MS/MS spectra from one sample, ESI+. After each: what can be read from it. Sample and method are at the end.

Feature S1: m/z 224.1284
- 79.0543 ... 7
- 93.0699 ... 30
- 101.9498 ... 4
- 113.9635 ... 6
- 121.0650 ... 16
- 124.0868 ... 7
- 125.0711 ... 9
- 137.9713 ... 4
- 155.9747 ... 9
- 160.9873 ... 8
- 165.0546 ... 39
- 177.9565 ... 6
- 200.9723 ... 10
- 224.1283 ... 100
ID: Composition C12H18NO3+; not identified further. Confidence 0.99. Observed at 6.6 min.
Peaks: 79.0543 = C6H7+ | 93.0699 = C7H9+ | 121.0650 = C8H9O+ | 165.0546 = C9H9O3+ | 224.1283 = precursor

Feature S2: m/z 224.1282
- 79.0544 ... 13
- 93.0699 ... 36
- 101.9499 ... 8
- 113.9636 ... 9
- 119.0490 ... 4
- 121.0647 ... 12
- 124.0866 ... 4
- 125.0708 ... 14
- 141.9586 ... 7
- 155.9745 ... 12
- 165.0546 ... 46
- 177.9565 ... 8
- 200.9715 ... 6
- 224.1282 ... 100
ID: Composition C12H18NO3+; not identified further. Confidence 0.99. Observed at 6.1 min.
Peaks: 79.0544 = C6H7+ | 93.0699 = C7H9+ | 119.0490 = C8H7O+ | 121.0647 = C8H9O+ | 165.0546 = C9H9O3+ | 224.1282 = precursor

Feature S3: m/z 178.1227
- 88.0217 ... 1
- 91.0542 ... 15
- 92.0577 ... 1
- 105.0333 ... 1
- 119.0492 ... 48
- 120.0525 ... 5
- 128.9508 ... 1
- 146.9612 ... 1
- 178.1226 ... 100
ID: Composition C11H16NO+; not identified further. Confidence 1.00. Observed at 6.7 min.
Possible structures for C11H16NO [M]+ (probability): 0.51 trimethyl(phenacyl)azanium, C[N+](C)(C)CC(=O)c1ccccc1 | 0.49 something else
Peaks: 91.0542 = C7H7+ | 119.0492 = C8H7O+ | 178.1226 = precursor

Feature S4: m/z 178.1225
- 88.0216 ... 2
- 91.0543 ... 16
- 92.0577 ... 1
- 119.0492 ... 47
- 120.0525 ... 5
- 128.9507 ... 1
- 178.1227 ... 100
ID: Composition C11H16NO+; not identified further. Confidence 1.00. Observed at 7.3 min.
Peaks: 91.0543 = C7H7+ | 119.0492 = C8H7O+ | 178.1227 = precursor

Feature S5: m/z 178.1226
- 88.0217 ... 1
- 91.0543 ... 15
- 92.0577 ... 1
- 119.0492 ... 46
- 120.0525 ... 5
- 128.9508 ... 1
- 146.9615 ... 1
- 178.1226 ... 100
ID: Composition C11H16NO+; not identified further. Confidence 1.00. Observed at 7.2 min.
Peaks: 91.0543 = C7H7+ | 119.0492 = C8H7O+ | 178.1226 = precursor

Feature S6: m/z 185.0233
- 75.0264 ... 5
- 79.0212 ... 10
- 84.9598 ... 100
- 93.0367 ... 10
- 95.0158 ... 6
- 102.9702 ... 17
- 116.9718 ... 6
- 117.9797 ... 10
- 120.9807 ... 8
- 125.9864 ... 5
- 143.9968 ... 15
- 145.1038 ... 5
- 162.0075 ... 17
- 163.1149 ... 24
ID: Not annotated. Observed at 7.0 min.

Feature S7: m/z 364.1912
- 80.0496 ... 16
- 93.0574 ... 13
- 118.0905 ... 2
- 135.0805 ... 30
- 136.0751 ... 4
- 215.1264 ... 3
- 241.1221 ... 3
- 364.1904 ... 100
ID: C23H26NO3+; most likely C23H26NO3 as [M]+. No structure assigned. Likely class: Benzene and substituted derivatives. Confidence 0.90. Observed at 6.2 min.
Possible structures for C23H26NO3 [M]+ (probability): 0.21 CC(C)(c1ccc(O)cc1)c1ccc(OCC(O)C[n+]2ccccc2)cc1 (in silico) | 0.79 something else
Peaks: 80.0496 = C5H6N+ | 93.0574 = C6H7N+• | 135.0805 = C9H11O+ | 136.0751 = C8H10NO+ | 241.1221 = C16H17O2+ | 364.1904 = precursor

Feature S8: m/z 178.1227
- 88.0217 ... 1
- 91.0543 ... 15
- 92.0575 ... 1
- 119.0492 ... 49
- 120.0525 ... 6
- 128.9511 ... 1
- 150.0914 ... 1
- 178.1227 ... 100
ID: Composition C11H16NO+; not identified further. Confidence 1.00. Observed at 7.0 min.
Peaks: 91.0543 = C7H7+ | 119.0492 = C8H7O+ | 178.1227 = precursor

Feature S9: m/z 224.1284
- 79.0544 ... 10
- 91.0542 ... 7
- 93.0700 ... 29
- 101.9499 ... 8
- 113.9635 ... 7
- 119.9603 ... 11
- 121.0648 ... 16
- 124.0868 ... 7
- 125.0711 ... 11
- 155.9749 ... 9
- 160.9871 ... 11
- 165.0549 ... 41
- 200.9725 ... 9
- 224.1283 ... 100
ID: Composition C12H18NO3+; not identified further. Confidence 0.99. Observed at 6.5 min.
Peaks: 79.0544 = C6H7+ | 91.0542 = C7H7+ | 93.0700 = C7H9+ | 121.0648 = C8H9O+ | 165.0549 = C9H9O3+ | 224.1283 = precursor

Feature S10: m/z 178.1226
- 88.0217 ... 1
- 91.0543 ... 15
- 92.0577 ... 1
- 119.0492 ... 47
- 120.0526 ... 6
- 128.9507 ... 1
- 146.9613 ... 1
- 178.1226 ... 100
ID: Composition C11H16NO+; not identified further. Confidence 1.00. Observed at 7.5 min.
Peaks: 91.0543 = C7H7+ | 119.0492 = C8H7O+ | 178.1226 = precursor

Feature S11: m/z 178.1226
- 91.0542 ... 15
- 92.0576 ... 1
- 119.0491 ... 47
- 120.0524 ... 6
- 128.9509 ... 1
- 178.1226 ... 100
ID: Composition C11H16NO+; not identified further. Confidence 1.00. Observed at 6.3 min.
Peaks: 91.0542 = C7H7+ | 119.0491 = C8H7O+ | 178.1226 = precursor

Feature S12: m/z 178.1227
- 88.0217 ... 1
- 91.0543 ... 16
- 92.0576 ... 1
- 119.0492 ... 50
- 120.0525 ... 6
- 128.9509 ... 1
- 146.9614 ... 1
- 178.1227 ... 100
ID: Composition C11H16NO+; not identified further. Confidence 1.00. Observed at 7.6 min.
Peaks: 91.0543 = C7H7+ | 119.0492 = C8H7O+ | 178.1227 = precursor

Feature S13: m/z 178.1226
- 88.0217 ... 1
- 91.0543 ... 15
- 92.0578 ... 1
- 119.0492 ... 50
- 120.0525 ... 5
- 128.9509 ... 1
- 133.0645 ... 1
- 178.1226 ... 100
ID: Composition C11H16NO+; not identified further. Confidence 1.00. Observed at 6.9 min.
Peaks: 91.0543 = C7H7+ | 119.0492 = C8H7O+ | 178.1226 = precursor

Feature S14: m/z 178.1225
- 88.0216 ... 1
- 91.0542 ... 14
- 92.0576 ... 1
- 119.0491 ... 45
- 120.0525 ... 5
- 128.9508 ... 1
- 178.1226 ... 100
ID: Composition C11H16NO+; not identified further. Confidence 1.00. Observed at 7.1 min.
Peaks: 91.0542 = C7H7+ | 119.0491 = C8H7O+ | 178.1226 = precursor

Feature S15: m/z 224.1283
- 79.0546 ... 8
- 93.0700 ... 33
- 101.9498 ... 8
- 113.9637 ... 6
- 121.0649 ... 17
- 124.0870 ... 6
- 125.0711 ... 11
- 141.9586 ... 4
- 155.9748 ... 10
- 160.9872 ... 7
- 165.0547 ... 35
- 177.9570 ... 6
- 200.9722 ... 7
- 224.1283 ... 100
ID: Composition C12H18NO3+; not identified further. Confidence 0.99. Observed at 6.7 min.
Peaks: 79.0546 = C6H7+ | 93.0700 = C7H9+ | 121.0649 = C8H9O+ | 165.0547 = C9H9O3+ | 224.1283 = precursor

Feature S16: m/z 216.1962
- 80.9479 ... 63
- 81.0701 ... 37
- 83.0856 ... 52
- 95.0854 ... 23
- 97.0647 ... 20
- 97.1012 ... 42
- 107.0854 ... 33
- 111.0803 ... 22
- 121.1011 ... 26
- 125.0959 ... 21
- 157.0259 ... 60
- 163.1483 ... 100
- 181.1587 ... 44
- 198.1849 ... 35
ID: Composition C12H26NO2+; not identified further. Confidence 1.00. Observed at 6.7 min.
Peaks: 81.0701 = C6H9+ | 83.0856 = C6H11+ | 95.0854 = C7H11+ | 97.0647 = C6H9O+ | 97.1012 = C7H13+ | 107.0854 = C8H11+ | 111.0803 = C7H11O+ | 121.1011 = C9H13+ | 163.1483 = C12H19+ | 181.1587 = C12H21O+ | 198.1849 = C12H24NO+

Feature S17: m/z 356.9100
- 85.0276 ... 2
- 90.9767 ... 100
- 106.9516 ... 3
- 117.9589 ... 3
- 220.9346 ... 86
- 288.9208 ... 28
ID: No annotation. Observed at 7.2 min.

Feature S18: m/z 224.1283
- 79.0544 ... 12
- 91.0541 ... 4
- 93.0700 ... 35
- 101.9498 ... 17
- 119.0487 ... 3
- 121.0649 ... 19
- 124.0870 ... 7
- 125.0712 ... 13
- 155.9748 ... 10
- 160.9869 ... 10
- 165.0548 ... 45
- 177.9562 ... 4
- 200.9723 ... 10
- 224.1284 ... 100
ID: Composition C12H18NO3+; not identified further. Confidence 0.99. Observed at 7.5 min.
Peaks: 79.0544 = C6H7+ | 91.0541 = C7H7+ | 93.0700 = C7H9+ | 119.0487 = C8H7O+ | 121.0649 = C8H9O+ | 165.0548 = C9H9O3+ | 224.1284 = precursor

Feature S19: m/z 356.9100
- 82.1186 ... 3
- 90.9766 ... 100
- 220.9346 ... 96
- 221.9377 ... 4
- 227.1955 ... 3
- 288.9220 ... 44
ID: No confident match or formula. Observed at 6.2 min.

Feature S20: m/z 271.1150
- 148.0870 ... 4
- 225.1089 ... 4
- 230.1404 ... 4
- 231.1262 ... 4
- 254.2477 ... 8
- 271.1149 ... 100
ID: No annotation. Observed at 6.6 min.

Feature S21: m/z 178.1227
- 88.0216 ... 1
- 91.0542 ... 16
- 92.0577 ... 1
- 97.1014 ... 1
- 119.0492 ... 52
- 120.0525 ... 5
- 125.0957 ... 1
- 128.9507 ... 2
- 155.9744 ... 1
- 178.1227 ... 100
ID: Composition C11H16NO+; not identified further. Confidence 1.00. Observed at 6.4 min.
Peaks: 91.0542 = C7H7+ | 119.0492 = C8H7O+ | 178.1227 = precursor

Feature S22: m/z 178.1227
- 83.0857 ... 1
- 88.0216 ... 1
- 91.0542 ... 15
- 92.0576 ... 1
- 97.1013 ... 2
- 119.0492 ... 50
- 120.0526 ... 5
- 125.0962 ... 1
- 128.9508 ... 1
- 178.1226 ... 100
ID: Composition C11H16NO+; not identified further. Confidence 1.00. Observed at 6.5 min.
Possible structures for C11H16NO [M]+ (probability): 0.51 trimethyl(phenacyl)azanium, C[N+](C)(C)CC(=O)c1ccccc1 | 0.49 something else
Peaks: 91.0542 = C7H7+ | 119.0492 = C8H7O+ | 178.1226 = precursor

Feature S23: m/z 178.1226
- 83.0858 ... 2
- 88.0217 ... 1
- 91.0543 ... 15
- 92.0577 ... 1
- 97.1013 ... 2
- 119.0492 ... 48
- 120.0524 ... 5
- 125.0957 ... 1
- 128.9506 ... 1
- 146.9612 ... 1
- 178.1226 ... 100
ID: Composition C11H16NO+; not identified further. Confidence 1.00. Observed at 6.6 min.
Possible structures for C11H16NO [M]+ (probability): 0.51 trimethyl(phenacyl)azanium, C[N+](C)(C)CC(=O)c1ccccc1 | 0.49 something else
Peaks: 91.0543 = C7H7+ | 97.1013 = C7H13+ | 119.0492 = C8H7O+ | 178.1226 = precursor

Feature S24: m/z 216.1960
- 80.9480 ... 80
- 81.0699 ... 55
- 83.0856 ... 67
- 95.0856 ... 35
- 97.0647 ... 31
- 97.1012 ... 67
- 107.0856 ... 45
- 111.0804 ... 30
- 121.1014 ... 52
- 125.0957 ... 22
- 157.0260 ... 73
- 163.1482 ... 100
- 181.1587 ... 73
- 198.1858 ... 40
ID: Composition C12H26NO2+; not identified further. Confidence 1.00. Observed at 6.8 min.
Possible structures for C12H25NO2 [M+H]+ (probability): 0.14 12-hydroxydodecanamide, NC(=O)CCCCCCCCCCCO | 0.07 3-hydroxydodecanamide, CCCCCCCCCC(O)CC(N)=O | 0.79 something else
Peaks: 81.0699 = C6H9+ | 83.0856 = C6H11+ | 95.0856 = C7H11+ | 97.0647 = C6H9O+ | 97.1012 = C7H13+ | 107.0856 = C8H11+ | 111.0804 = C7H11O+ | 121.1014 = C9H13+ | 163.1482 = C12H19+ | 181.1587 = C12H21O+ | 198.1858 = C12H24NO+

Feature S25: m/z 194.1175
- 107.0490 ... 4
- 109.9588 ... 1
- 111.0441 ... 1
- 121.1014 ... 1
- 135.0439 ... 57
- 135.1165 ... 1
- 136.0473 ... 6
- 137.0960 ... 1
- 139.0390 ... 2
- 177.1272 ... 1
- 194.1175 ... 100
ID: Composition C11H16NO2+; not identified further. Confidence 0.99. Observed at 6.8 min.
Peaks: 107.0490 = C7H7O+ | 135.0439 = C8H7O2+ | 194.1175 = precursor

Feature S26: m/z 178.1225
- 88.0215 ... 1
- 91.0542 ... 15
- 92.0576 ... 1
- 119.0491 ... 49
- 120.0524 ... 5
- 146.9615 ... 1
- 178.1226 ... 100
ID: Composition C11H16NO+; not identified further. Confidence 1.00. Observed at 7.4 min.
Peaks: 91.0542 = C7H7+ | 119.0491 = C8H7O+ | 178.1226 = precursor

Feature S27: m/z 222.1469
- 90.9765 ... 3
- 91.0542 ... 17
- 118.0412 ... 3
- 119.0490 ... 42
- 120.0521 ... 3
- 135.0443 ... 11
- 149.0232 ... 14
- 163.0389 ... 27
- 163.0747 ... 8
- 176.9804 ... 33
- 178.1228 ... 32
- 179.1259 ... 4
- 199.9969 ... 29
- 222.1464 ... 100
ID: Unassigned. Observed at 6.4 min.

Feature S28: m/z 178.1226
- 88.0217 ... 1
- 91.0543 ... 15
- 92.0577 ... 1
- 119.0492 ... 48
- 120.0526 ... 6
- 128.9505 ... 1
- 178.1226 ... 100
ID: Composition C11H16NO+; not identified further. Confidence 1.00. Observed at 6.2 min.
Peaks: 91.0543 = C7H7+ | 119.0492 = C8H7O+ | 178.1226 = precursor

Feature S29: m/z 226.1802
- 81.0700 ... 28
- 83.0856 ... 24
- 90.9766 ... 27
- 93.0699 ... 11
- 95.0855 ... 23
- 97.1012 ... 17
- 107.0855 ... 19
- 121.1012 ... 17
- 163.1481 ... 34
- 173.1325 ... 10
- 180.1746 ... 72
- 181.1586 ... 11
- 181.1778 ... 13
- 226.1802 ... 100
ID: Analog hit: Brassylic acid | O=C(O)CCCCCCCCCCCC(=O)O | [M+H-H2O]+ | delta -0.9840 | +HN -O. That gives C13H24NO2+. The formula is firmer than the structure. Observed at 7.4 min.
Peaks: 81.0700 = C6H9+ | 83.0856 = C6H11+ | 93.0699 = C7H9+ | 95.0855 = C7H11+ | 97.1012 = C7H13+ | 107.0855 = C8H11+ | 121.1012 = C9H13+ | 163.1481 = C12H19+ | 173.1325 = C13H17+ | 180.1746 = C12H22N+ | 181.1586 = C12H21O+ | 226.1802 = precursor

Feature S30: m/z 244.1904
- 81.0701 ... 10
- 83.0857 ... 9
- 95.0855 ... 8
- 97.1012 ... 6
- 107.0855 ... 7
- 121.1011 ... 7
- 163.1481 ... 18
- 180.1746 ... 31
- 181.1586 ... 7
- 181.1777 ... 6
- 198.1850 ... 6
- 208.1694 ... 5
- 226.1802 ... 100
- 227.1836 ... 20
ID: C13H26NO3+; most likely C13H25NO3 as [M+H]+. No structure assigned. Likely class: Fatty Acyls. Confidence 0.97. Observed at 7.4 min.
Possible structures for C13H25NO3 [M+H]+ (probability): 0.21 13-amino-13-oxotridecanoic acid, NC(=O)CCCCCCCCCCCC(=O)O (in silico) | 0.79 something else
Peaks: 81.0701 = C6H9+ | 83.0857 = C6H11+ | 95.0855 = C7H11+ | 97.1012 = C7H13+ | 107.0855 = C8H11+ | 121.1011 = C9H13+ | 163.1481 = C12H19+ | 180.1746 = C12H22N+ | 181.1586 = C12H21O+ | 198.1850 = C12H24NO+ | 208.1694 = C13H22NO+ | 226.1802 = C13H24NO2+

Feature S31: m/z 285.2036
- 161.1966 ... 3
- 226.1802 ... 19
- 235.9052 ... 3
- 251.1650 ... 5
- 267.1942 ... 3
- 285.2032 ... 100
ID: No confident match or formula. Observed at 6.9 min.

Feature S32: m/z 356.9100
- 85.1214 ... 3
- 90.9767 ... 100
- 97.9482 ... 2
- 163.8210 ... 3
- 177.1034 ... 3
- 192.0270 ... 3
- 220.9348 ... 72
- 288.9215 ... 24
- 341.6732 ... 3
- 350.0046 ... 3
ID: No confident match or formula. Observed at 7.0 min.

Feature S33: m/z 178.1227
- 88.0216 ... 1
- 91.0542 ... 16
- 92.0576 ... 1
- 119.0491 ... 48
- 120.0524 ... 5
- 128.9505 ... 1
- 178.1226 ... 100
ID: Composition C11H16NO+; not identified further. Confidence 1.00. Observed at 6.8 min.
Peaks: 91.0542 = C7H7+ | 119.0491 = C8H7O+ | 178.1226 = precursor

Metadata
Mass spectrometer: Q Exactive
Study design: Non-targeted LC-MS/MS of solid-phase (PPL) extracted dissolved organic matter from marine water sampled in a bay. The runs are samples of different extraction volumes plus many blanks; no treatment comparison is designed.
Run type: blank
Method: positive mode
Data set: Marine DOM Hawaii K-Bay Survey
